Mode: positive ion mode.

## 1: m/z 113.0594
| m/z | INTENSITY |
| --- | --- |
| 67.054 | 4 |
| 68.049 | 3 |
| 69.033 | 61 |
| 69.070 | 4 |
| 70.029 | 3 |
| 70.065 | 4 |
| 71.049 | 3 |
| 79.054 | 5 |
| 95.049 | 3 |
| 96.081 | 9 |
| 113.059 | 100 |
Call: The ion is C6H9O2+. May be an in-source fragment. Retention time: 4.2 min.
Peaks:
  113.059 C6H9O2+ (precursor)
  95.049 C6H7O+
  71.049 C4H7O+
  69.070 C5H9+
  69.033 C4H5O+
  67.054 C5H7+

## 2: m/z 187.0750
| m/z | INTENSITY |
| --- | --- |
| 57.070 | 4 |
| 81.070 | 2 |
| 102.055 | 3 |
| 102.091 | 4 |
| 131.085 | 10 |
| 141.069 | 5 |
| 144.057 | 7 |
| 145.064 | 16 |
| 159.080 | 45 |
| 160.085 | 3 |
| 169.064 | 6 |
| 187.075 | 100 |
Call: The ion is C12H11O2+. Retention time: 4.2 min.
Peaks:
  187.075 C12H11O2+ (precursor)
  169.064 C12H9O+
  159.080 C11H11O+
  145.064 C10H9O+
  144.057 C10H8O+•
  141.069 C11H9+
  131.085 C10H11+

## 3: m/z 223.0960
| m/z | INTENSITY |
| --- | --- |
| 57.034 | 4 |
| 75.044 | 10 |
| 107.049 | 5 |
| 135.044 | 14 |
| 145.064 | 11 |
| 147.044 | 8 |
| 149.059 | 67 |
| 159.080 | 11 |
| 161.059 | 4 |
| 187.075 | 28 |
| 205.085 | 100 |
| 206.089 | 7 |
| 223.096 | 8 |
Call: The ion is C12H15O4+. Retention time: 4.2 min.
Peaks:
  223.096 C12H15O4+ (precursor)
  205.085 C12H13O3+
  187.075 C12H11O2+
  161.059 C10H9O2+
  159.080 C11H11O+
  149.059 C9H9O2+
  147.044 C9H7O2+
  145.064 C10H9O+
  135.044 C8H7O2+
  107.049 C7H7O+
  75.044 C3H7O2+
  57.034 C3H5O+

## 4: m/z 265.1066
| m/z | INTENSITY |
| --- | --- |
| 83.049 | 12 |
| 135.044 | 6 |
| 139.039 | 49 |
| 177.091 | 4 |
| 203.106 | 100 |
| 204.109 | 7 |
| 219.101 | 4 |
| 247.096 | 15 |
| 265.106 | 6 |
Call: The ion is C14H17O5+. Retention time: 4.2 min.
Peaks:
  265.106 C14H17O5+ (precursor)
  247.096 C14H15O4+
  219.101 C13H15O3+
  203.106 C13H15O2+
  177.091 C11H13O2+
  139.039 C7H7O3+
  135.044 C8H7O2+
  83.049 C5H7O+

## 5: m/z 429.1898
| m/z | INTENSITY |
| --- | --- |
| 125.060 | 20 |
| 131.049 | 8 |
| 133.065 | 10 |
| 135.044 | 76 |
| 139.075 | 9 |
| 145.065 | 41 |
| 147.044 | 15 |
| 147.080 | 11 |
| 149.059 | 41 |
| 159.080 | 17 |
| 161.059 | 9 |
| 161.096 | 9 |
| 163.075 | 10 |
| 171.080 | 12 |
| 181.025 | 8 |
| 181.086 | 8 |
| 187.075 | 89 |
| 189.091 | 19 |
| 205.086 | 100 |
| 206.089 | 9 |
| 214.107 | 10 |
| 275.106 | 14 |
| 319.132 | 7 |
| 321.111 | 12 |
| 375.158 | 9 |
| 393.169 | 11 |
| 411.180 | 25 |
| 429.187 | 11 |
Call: Ion formula probably C24H29O7+. Another ion of the same compound would help confirm this. Retention time: 4.2 min.
Peaks:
  429.187 C24H29O7+ (precursor)
  411.180 C24H27O6+
  393.169 C24H25O5+
  375.158 C24H23O4+
  319.132 C21H19O3+
  205.086 C12H13O3+
  189.091 C12H13O2+
  187.075 C12H11O2+
  181.086 C10H13O3+
  171.080 C12H11O+
  163.075 C10H11O2+
  161.096 C11H13O+
  161.059 C10H9O2+
  159.080 C11H11O+
  149.059 C9H9O2+
  147.080 C10H11O+
  147.044 C9H7O2+
  145.065 C10H9O+
  139.075 C8H11O2+
  135.044 C8H7O2+
  133.065 C9H9O+
  131.049 C9H7O+
  125.060 C7H9O2+

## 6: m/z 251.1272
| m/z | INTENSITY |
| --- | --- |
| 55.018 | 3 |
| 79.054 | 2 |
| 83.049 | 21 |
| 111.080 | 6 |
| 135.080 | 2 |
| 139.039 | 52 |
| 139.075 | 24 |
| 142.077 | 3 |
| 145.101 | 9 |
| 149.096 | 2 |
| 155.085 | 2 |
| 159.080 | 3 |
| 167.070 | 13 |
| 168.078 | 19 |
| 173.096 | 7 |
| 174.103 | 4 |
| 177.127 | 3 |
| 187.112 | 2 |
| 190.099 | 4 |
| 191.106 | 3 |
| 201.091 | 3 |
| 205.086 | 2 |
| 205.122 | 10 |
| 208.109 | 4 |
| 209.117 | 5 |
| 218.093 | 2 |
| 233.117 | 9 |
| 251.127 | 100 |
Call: Ion C14H19O4+, likely [M+H]+ of C14H18O4; structure open. Likely class: Pyrans. Retention time: 4.3 min.
Peaks:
  251.127 C14H19O4+ (precursor)
  233.117 C14H17O3+
  209.117 C12H17O3+
  205.122 C13H17O2+
  205.086 C12H13O3+
  201.091 C13H13O2+
  191.106 C12H15O2+
  187.112 C13H15O+
  177.127 C12H17O+
  173.096 C12H13O+
  168.078 C9H12O3+•
  167.070 C9H11O3+
  159.080 C11H11O+
  155.085 C12H11+
  149.096 C10H13O+
  145.101 C11H13+
  139.075 C8H11O2+
  139.039 C7H7O3+
  135.080 C9H11O+
  111.080 C7H11O+
  83.049 C5H7O+
  79.054 C6H7+
  55.018 C3H3O+

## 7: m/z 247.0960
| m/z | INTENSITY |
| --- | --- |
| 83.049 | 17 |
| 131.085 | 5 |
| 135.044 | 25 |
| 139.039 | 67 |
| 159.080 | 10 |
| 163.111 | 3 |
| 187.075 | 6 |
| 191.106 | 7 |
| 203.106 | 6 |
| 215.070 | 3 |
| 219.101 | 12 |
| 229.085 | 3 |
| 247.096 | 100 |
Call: The ion is C14H15O4+. Retention time: 4.3 min.
Peaks:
  247.096 C14H15O4+ (precursor)
  229.085 C14H13O3+
  219.101 C13H15O3+
  215.070 C13H11O3+
  203.106 C13H15O2+
  191.106 C12H15O2+
  187.075 C12H11O2+
  163.111 C11H15O+
  159.080 C11H11O+
  139.039 C7H7O3+
  135.044 C8H7O2+
  131.085 C10H11+
  83.049 C5H7O+

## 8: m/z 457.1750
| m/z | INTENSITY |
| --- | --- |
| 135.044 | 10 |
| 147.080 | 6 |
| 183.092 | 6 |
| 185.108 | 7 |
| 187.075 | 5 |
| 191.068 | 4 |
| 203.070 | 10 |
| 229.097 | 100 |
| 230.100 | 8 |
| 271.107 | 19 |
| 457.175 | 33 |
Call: No confident match or formula. Retention time: 4.3 min.

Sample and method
Sample origin: Alternaria
Instrument: Q Exactive
Method: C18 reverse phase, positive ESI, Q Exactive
Extract: ethyl acetate
Material: fungal culture extract
Time: 3 weeks
Study: Chemical and Genetic Fungal Diversity
Tags: LCMS, ALTERNARIA
Accession: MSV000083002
